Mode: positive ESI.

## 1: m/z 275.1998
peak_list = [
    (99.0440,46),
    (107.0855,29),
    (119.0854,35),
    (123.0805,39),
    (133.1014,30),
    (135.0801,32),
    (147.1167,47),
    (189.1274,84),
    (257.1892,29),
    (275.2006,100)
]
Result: Ion formula C18H27O2+; adduct and structure open. tR 4.4 min.

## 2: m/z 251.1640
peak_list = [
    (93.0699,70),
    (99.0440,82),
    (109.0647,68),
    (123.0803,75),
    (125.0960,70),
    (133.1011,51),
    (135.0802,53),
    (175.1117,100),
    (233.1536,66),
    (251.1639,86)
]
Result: Ion formula C15H23O3+; adduct and structure open. tR 4.2 min.

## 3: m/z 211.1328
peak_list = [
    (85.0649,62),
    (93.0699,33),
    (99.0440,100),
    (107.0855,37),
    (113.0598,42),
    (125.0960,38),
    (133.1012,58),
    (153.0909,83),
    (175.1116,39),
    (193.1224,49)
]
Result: Fragments: 153.0909 C9H13O2+, 99.0440 C5H7O2+, 85.0649 C5H9O+. Ion formula C12H19O3+; adduct and structure open. tR 4.1 min.

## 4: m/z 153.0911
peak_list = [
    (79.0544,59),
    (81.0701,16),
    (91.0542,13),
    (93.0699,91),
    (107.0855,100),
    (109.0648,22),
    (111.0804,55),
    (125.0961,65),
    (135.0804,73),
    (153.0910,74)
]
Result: Ion formula C9H13O2+; adduct and structure open. tR 4.3 min.

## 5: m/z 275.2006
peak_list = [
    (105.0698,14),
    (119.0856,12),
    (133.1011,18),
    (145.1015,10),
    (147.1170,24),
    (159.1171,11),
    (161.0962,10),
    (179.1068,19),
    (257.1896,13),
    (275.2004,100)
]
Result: Main product ions: 257.1896 C18H25O+, 179.1068 C11H15O2+, 147.1170 C11H15+, 133.1011 C10H13+, 119.0856 C9H11+, 105.0698 C8H9+. Ion formula C18H27O2+; adduct and structure open. Likely class: Fatty Acyls. tR 4.5 min.

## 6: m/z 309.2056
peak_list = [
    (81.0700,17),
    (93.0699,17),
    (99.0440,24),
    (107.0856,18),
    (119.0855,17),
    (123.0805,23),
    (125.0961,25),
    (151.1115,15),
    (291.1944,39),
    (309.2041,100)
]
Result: Assigned ions: 291.1944 C18H27O3+, 125.0961 C8H13O+, 123.0805 C8H11O+, 119.0855 C9H11+, 107.0856 C8H11+, 99.0440 C5H7O2+. Ion formula C18H29O4+; adduct and structure open. tR 4.2 min.

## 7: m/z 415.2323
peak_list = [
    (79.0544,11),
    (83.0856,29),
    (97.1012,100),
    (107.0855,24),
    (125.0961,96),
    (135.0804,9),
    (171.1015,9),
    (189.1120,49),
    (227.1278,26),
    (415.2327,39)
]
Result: Fragment formulas: 125.0961 C8H13O+, 97.1012 C7H13+. Ion formula C21H35O8+; adduct and structure open. tR 4.3 min.

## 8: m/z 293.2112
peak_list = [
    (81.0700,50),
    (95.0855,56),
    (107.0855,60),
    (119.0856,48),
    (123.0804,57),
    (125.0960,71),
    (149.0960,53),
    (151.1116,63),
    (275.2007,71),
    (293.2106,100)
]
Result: Assigned ions: 275.2007 C18H27O2+, 151.1116 C10H15O+, 125.0960 C8H13O+, 107.0855 C8H11+. Ion formula C18H29O3+; adduct and structure open. Likely class: Fatty Acyls. tR 4.2 min.

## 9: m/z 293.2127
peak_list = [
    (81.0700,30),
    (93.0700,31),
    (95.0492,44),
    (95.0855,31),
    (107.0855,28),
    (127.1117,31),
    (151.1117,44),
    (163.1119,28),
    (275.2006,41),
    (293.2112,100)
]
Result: Peaks explained: 275.2006 C18H27O2+, 151.1117 C10H15O+, 95.0492 C6H7O+. Ion formula probably C18H29O3+. tR 4.5 min.

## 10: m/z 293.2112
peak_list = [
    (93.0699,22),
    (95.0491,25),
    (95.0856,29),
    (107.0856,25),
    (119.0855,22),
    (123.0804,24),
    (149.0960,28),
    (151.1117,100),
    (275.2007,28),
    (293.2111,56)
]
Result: Main product ions: 151.1117 C10H15O+, 95.0856 C7H11+. Ion formula C18H29O3+; adduct and structure open. tR 4.1 min.

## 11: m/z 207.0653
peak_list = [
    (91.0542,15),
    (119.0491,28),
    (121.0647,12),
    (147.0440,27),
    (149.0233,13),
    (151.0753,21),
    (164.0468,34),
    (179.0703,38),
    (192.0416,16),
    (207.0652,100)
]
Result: Assigned ions: 179.0703 C10H11O3+, 119.0491 C8H7O+. Ion formula C11H11O4+; adduct and structure open. tR 4.3 min.

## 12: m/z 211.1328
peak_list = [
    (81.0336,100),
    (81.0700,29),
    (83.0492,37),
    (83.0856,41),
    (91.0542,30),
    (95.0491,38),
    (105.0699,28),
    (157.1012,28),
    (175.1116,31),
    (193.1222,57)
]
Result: Level 3: related to the [M+H-H2O]+ ion of Brassylic acid, O=C(O)CCCCCCCCCCCC(=O)O, with -CH4 (-16.0313 Da). Ion formula C12H19O3+. Treat the relationship as a lead only. tR 4.4 min.

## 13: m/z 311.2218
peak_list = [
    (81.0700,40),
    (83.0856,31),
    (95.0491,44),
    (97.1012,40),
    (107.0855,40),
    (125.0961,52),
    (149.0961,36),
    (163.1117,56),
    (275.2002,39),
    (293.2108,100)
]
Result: Ion formula C18H31O4+; adduct and structure open. tR 4.4 min.

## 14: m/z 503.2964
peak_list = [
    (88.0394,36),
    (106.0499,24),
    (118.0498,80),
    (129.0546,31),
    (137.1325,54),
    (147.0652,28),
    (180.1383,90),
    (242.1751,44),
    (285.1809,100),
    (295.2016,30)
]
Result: Peaks explained: 285.1809 C14H25N2O4+, 180.1383 C11H18NO+, 118.0498 C4H8NO3+. Ion C24H43N2O9+, likely [M+H]+ of C24H42N2O9; structure open. tR 4.2 min.

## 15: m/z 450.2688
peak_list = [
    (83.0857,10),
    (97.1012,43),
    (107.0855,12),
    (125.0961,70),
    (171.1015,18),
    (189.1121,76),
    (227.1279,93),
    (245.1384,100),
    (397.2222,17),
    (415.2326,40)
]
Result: Ion formula probably C21H40NO9+. tR 4.3 min.

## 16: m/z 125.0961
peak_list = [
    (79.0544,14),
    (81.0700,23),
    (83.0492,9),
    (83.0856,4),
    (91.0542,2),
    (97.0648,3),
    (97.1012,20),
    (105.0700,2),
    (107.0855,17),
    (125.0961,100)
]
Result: Ion formula C8H13O+; adduct and structure open. tR 4.3 min.

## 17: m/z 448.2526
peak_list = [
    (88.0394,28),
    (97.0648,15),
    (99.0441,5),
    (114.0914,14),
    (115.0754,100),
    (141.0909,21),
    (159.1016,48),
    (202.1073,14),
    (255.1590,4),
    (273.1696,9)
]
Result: Precursor ion composition C21H38NO9+; no structure assigned. tR 4.4 min.

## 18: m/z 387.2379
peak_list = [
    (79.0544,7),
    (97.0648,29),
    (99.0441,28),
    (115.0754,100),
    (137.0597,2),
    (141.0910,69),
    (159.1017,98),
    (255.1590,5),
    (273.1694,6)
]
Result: Main product ions: 159.1017 C8H15O3+, 141.0910 C8H13O2+, 115.0754 C6H11O2+. Ion formula probably C20H35O7+. tR 4.3 min.

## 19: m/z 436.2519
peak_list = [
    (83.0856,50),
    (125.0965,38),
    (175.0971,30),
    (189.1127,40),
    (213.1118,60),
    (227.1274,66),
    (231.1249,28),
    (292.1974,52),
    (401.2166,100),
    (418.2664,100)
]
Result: Ion formula C20H38NO9+; adduct and structure open. tR 4.1 min.

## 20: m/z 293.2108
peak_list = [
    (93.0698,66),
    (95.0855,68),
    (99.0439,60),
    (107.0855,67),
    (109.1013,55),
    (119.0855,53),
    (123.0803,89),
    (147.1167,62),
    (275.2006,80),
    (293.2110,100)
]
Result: Ion formula C18H29O3+; adduct and structure open. Likely class: Fatty Acyls. tR 4.3 min.

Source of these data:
Organism listed for the study: Homo sapiens
Instrument: Q Exactive
Run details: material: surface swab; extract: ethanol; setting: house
Title: Homechem LCMS data
Tags: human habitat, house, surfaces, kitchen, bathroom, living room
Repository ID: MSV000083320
